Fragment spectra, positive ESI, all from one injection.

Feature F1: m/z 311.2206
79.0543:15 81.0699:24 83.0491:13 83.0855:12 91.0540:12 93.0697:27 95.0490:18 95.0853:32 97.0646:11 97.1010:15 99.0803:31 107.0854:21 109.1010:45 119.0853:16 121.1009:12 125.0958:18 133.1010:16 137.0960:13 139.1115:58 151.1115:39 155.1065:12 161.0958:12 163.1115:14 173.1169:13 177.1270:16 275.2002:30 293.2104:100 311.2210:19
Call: Ion formula C18H31O4+; adduct and structure open. Estimated probability 1.00. tR 4.4 min.
Assigned peaks: 311.2210 = C18H31O4+ precursor; 293.2104 = C18H29O3+ loss of H2O; 275.2002 = C18H27O2+ loss of 2 H2O; 177.1270 = C12H17O+ loss of C6H14O3; 173.1169 = C9H17O3+ loss of C9H14O; 163.1115 = C11H15O+ loss of C7H16O3; 161.0958 = C11H13O+ loss of C7H18O3; 155.1065 = C9H15O2+ loss of C9H16O2; 151.1115 = C10H15O+ loss of C8H16O3; 139.1115 = C9H15O+ loss of C9H16O3; 137.0960 = C9H13O+ loss of C9H18O3; 133.1010 = C10H13+ loss of C8H18O4; 125.0958 = C8H13O+ loss of C10H18O3; 121.1009 = C9H13+ loss of C9H18O4; 119.0853 = C9H11+ loss of C9H20O4; 109.1010 = C8H13+; 107.0854 = C8H11+; 99.0803 = C6H11O+; 97.1010 = C7H13+; 97.0646 = C6H9O+; 95.0853 = C7H11+; 95.0490 = C6H7O+; 93.0697 = C7H9+; 91.0540 = C7H7+; 83.0855 = C6H11+; 83.0491 = C5H7O+; 81.0699 = C6H9+; 79.0543 = C6H7+

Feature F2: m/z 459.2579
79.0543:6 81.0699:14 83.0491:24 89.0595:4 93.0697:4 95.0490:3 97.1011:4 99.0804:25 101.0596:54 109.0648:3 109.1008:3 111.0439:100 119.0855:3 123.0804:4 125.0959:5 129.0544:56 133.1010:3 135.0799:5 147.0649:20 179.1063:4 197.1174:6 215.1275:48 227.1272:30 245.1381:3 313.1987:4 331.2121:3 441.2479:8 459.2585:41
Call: Ion formula C23H39O9+; adduct and structure open. Estimated probability 0.93. tR 4.3 min.
Assigned peaks: 459.2585 = C23H39O9+ precursor; 441.2479 = C23H37O8+ loss of H2O; 227.1272 = C12H19O4+; 215.1275 = C11H19O4+; 197.1174 = C11H17O3+; 147.0649 = C6H11O4+; 135.0799 = C9H11O+; 129.0544 = C6H9O3+; 125.0959 = C8H13O+; 111.0439 = C6H7O2+; 101.0596 = C5H9O2+; 99.0804 = C6H11O+; 83.0491 = C5H7O+; 81.0699 = C6H9+; 79.0543 = C6H7+

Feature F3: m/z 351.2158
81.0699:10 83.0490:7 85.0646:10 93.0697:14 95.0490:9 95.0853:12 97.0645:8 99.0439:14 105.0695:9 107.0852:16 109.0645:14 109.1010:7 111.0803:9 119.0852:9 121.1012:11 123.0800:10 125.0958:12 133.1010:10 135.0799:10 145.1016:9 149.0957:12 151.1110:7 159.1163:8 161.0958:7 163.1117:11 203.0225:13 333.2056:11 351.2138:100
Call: Not annotated. tR 4.4 min.

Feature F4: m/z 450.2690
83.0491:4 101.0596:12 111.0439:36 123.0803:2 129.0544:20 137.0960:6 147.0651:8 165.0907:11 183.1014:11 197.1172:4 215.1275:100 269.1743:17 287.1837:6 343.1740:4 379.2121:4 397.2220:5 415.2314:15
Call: C21H40NO9+; most likely C21H36O9 as [M+NH4]+. No structure assigned. Estimated probability 0.96. tR 4.4 min.
Assigned peaks: 415.2314 = C21H35O8+ loss of H2O + NH3; 397.2220 = C21H33O7+ loss of 2 H2O + NH3; 269.1743 = C15H25O4+ loss of C6H15NO5; 215.1275 = C11H19O4+; 183.1014 = C10H15O3+; 165.0907 = C10H13O2+; 147.0651 = C6H11O4+; 137.0960 = C9H13O+; 129.0544 = C6H9O3+; 111.0439 = C6H7O2+; 101.0596 = C5H9O2+; 83.0491 = C5H7O+

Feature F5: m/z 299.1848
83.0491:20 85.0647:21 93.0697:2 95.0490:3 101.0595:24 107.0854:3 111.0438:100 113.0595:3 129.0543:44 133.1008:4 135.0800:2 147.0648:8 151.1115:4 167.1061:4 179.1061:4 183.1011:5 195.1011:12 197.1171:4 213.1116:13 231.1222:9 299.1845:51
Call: Ion formula C16H27O5+; adduct and structure open. Estimated probability 0.97. tR 4.5 min.
Assigned peaks: 299.1845 = C16H27O5+ precursor; 231.1222 = C11H19O5+ loss of C5H8; 213.1116 = C11H17O4+ loss of C5H10O; 197.1171 = C11H17O3+ loss of C5H10O2; 195.1011 = C11H15O3+ loss of C5H12O2; 183.1011 = C10H15O3+ loss of C6H12O2; 179.1061 = C11H15O2+ loss of C5H12O3; 167.1061 = C10H15O2+ loss of C6H12O3; 147.0648 = C6H11O4+ loss of C10H16O; 129.0543 = C6H9O3+ loss of C10H18O2; 111.0438 = C6H7O2+ loss of C10H20O3; 101.0595 = C5H9O2+ loss of C11H18O3; 85.0647 = C5H9O+; 83.0491 = C5H7O+

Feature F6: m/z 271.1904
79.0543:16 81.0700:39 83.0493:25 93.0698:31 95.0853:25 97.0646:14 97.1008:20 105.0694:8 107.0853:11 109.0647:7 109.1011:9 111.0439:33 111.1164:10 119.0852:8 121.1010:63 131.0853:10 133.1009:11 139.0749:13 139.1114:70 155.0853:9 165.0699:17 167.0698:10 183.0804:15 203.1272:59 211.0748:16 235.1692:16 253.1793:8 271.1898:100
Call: Ion formula C15H27O4+; adduct and structure open. Estimated probability 1.00. tR 4.5 min.
Assigned peaks: 271.1898 = C15H27O4+ precursor; 253.1793 = C15H25O3+ loss of H2O; 235.1692 = C15H23O2+ loss of 2 H2O; 203.1272 = C10H19O4+ loss of C5H8; 155.0853 = C12H11+ loss of C3H16O4; 139.1114 = C9H15O+ loss of C6H12O3; 139.0749 = C8H11O2+ loss of C7H16O2; 133.1009 = C10H13+ loss of C5H14O4; 131.0853 = C10H11+ loss of C5H16O4; 121.1010 = C9H13+ loss of C6H14O4; 119.0852 = C9H11+ loss of C6H16O4; 111.1164 = C8H15+ loss of C7H12O4; 111.0439 = C6H7O2+ loss of C9H20O2; 109.1011 = C8H13+ loss of C7H14O4; 109.0647 = C7H9O+ loss of C8H18O3; 107.0853 = C8H11+ loss of C7H16O4; 105.0694 = C8H9+ loss of C7H18O4; 97.1008 = C7H13+ loss of C8H14O4; 97.0646 = C6H9O+ loss of C9H18O3; 95.0853 = C7H11+ loss of C8H16O4; 93.0698 = C7H9+ loss of C8H18O4; 83.0493 = C5H7O+ loss of C10H20O3; 81.0700 = C6H9+ loss of C9H18O4; 79.0543 = C6H7+ loss of C9H20O4
Chance of each structure for C15H26O4 [M+H]+: C=CCOC(=O)CCCCCCCCC(=O)OCC (in silico) (11%); 12-oxo-12-prop-2-enoxydodecanoic acid, C=CCOC(=O)CCCCCCCCCCC(=O)O (5%); none of these (84%)

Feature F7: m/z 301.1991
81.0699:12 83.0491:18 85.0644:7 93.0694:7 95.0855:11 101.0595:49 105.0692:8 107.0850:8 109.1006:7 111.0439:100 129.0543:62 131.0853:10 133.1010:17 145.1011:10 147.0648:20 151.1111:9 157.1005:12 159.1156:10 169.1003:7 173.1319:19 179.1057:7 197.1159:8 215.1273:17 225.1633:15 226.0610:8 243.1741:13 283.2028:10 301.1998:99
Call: Ion formula C16H29O5+; adduct and structure open. Estimated probability 0.97. tR 4.4 min.
Assigned peaks: 301.1998 = C16H29O5+ precursor; 215.1273 = C11H19O4+ loss of C5H10O; 197.1159 = C11H17O3+ loss of C5H12O2; 173.1319 = C13H17+ loss of C3H12O5; 169.1003 = C13H13+ loss of C3H16O5; 159.1156 = C12H15+ loss of C4H14O5; 157.1005 = C12H13+ loss of C4H16O5; 151.1111 = C10H15O+ loss of C6H14O4; 147.0648 = C6H11O4+ loss of C10H18O; 145.1011 = C11H13+ loss of C5H16O5; 133.1010 = C10H13+ loss of C6H16O5; 131.0853 = C10H11+ loss of C6H18O5; 129.0543 = C6H9O3+ loss of C10H20O2; 111.0439 = C6H7O2+ loss of C10H22O3; 109.1006 = C8H13+ loss of C8H16O5; 107.0850 = C8H11+ loss of C8H18O5; 105.0692 = C8H9+ loss of C8H20O5; 101.0595 = C5H9O2+; 95.0855 = C7H11+; 93.0694 = C7H9+; 85.0644 = C5H9O+; 83.0491 = C5H7O+; 81.0699 = C6H9+

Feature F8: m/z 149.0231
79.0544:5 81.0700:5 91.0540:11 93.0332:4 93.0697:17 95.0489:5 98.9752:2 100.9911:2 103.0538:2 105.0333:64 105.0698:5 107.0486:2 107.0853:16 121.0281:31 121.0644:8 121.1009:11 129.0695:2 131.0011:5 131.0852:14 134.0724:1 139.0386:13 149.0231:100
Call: Ion formula C8H5O3+; adduct and structure open. Estimated probability 1.00. tR 4.4 min.
Assigned peaks: 149.0231 = C8H5O3+ precursor; 121.0281 = C7H5O2+ loss of CO; 105.0333 = C7H5O+ loss of CO2; 93.0332 = C6H5O+ loss of C2O2

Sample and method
Source given for the study: Homo sapiens
Instrument: Q Exactive
This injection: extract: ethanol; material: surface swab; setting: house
Data set: Homechem LCMS data
